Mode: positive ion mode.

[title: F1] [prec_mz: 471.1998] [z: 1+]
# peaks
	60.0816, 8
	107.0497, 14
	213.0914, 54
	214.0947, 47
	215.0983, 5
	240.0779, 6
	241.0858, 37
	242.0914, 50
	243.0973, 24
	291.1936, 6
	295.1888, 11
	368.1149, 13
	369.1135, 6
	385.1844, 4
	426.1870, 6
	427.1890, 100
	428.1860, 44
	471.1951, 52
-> No confident match or formula. Retention 10.4 min.

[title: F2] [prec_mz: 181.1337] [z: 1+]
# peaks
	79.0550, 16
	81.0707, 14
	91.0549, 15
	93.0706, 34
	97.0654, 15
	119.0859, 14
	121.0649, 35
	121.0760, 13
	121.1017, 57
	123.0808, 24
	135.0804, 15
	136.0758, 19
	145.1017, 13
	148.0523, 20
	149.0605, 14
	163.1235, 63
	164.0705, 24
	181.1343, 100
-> Composition C10H17N2O+; not identified further. Estimated probability 0.99. Retention 10.4 min.
Peaks:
- 181.1343 C10H17N2O+ precursor
- 163.1235 C10H15N2+ (loss of H2O)
- 136.0758 C8H10NO+ (loss of C2H7N)
- 135.0804 C9H11O+ (loss of CH6N2)
- 123.0808 C8H11O+ (loss of C2H6N2)
- 121.1017 C9H13+ (loss of CH4N2O)
- 121.0760 C7H9N2+ (loss of C3H8O)
- 121.0649 C8H9O+ (loss of C2H8N2)
- 119.0859 C9H11+ (loss of CH6N2O)
- 97.0654 C6H9O+ (loss of C4H8N2)
- 93.0706 C7H9+ (loss of C3H8N2O)
- 91.0549 C7H7+ (loss of C3H10N2O)
- 81.0707 C6H9+
- 79.0550 C6H7+

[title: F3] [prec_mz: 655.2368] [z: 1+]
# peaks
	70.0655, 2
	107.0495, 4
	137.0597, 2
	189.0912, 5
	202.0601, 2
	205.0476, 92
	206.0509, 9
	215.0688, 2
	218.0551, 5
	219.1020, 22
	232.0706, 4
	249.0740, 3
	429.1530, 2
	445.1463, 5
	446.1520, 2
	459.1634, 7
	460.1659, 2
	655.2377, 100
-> Ion C32H40NaO13+, likely [M+Na]+ of C32H40O13; structure open. Estimated probability 0.99. Retention 10.4 min.
Peaks:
- 655.2377 C32H40NaO13+ precursor
- 459.1634 C22H28NaO9+
- 219.1020 C13H15O3+
- 205.0476 C9H10NaO4+
- 189.0912 C12H13O2+
- 107.0495 C7H7O+

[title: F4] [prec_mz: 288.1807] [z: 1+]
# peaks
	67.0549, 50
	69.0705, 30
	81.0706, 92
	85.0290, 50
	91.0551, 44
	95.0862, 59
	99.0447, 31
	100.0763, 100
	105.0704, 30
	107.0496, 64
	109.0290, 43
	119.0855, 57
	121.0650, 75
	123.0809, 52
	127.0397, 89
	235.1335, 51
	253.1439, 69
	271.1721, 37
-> Composition C14H26NO5+; not identified further. Estimated probability 1.00. Retention 10.5 min.
Peaks:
- 253.1439 C14H21O4+ (loss of H2O + NH3)
- 235.1335 C14H19O3+ (loss of 2 H2O + NH3)
- 127.0397 C6H7O3+
- 123.0809 C8H11O+
- 121.0650 C8H9O+
- 119.0855 C9H11+
- 109.0290 C6H5O2+
- 107.0496 C7H7O+
- 105.0704 C8H9+
- 99.0447 C5H7O2+
- 95.0862 C7H11+
- 91.0551 C7H7+
- 85.0290 C4H5O2+
- 81.0706 C6H9+
- 69.0705 C5H9+
- 67.0549 C5H7+

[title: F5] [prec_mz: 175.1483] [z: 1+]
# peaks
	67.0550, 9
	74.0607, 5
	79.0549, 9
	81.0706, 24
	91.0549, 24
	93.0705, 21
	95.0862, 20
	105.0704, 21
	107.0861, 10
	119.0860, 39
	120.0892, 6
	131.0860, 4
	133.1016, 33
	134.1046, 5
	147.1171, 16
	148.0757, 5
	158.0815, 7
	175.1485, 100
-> Composition C13H19+; not identified further. Estimated probability 1.00. Retention 10.4 min.
Peaks:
- 175.1485 C13H19+ precursor
- 147.1171 C11H15+ (loss of C2H4)
- 133.1016 C10H13+ (loss of C3H6)
- 131.0860 C10H11+ (loss of C3H8)
- 119.0860 C9H11+ (loss of C4H8)
- 107.0861 C8H11+ (loss of C5H8)
- 105.0704 C8H9+ (loss of C5H10)
- 95.0862 C7H11+ (loss of C6H8)
- 93.0705 C7H9+ (loss of C6H10)
- 91.0549 C7H7+ (loss of C6H12)
- 81.0706 C6H9+ (loss of C7H10)
- 79.0549 C6H7+ (loss of C7H12)
- 67.0550 C5H7+

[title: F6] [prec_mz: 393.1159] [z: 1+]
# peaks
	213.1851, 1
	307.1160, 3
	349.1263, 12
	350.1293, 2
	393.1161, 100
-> Ion C17H22NaO9+, likely [M+Na]+ of C17H22O9; structure open. Estimated probability 0.99. Retention 10.4 min.
Peaks:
- 393.1161 C17H22NaO9+ precursor
- 349.1263 C16H22NaO7+ (loss of CO2)
- 307.1160 C14H20NaO6+ (loss of C3H2O3)
Chance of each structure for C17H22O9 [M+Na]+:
- O=C(O)CC(=O)OCC1OC(OCCc2ccccc2)C(O)C(O)C1O (in silico), p=0.16
- none of these, p=0.84

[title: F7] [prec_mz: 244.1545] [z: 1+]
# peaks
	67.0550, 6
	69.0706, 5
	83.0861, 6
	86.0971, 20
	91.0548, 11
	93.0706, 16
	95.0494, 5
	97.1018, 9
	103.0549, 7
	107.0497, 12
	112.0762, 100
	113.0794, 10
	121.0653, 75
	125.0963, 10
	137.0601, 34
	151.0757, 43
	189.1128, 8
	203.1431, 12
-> Composition C12H22NO4+; not identified further. Estimated probability 0.99. Retention 10.4 min.
Peaks:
- 189.1128 C9H17O4+ (loss of C3H5N)
- 151.0757 C9H11O2+ (loss of C3H11NO2)
- 125.0963 C8H13O+
- 121.0653 C8H9O+
- 107.0497 C7H7O+
- 103.0549 C8H7+
- 97.1018 C7H13+
- 95.0494 C6H7O+
- 93.0706 C7H9+
- 91.0548 C7H7+
- 83.0861 C6H11+
- 69.0706 C5H9+
- 67.0550 C5H7+

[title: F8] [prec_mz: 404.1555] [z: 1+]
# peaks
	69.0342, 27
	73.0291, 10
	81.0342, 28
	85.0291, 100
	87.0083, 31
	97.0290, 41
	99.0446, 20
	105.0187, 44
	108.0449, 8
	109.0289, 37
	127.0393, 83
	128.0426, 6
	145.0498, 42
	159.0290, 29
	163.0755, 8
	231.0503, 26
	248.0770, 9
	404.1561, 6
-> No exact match. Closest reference: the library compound, Cc1cc(OC2OC(COC(=O)CC(=O)O)C(O)C(O)C2O)c(C(C)C)cc1O ([M+NH4]+ 432.1864), shifted by -28.0313 (-C2H4). Likely C17H22O10, observed as [M+NH4]+. Retention 10.4 min.
Peaks:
- 404.1561 C17H26NO10+ precursor
- 231.0503 C9H11O7+
- 163.0755 C10H11O2+
- 159.0290 C6H7O5+
- 145.0498 C6H9O4+
- 127.0393 C6H7O3+
- 109.0289 C6H5O2+
- 108.0449 C6H6NO+
- 105.0187 C3H5O4+
- 99.0446 C5H7O2+
- 97.0290 C5H5O2+
- 87.0083 C3H3O3+
- 85.0291 C4H5O2+
- 81.0342 C5H5O+
- 73.0291 C3H5O2+
- 69.0342 C4H5O+

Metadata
Source: Cyrtopodium glutiniferum
MS platform: Q Exactive Plus
Preparation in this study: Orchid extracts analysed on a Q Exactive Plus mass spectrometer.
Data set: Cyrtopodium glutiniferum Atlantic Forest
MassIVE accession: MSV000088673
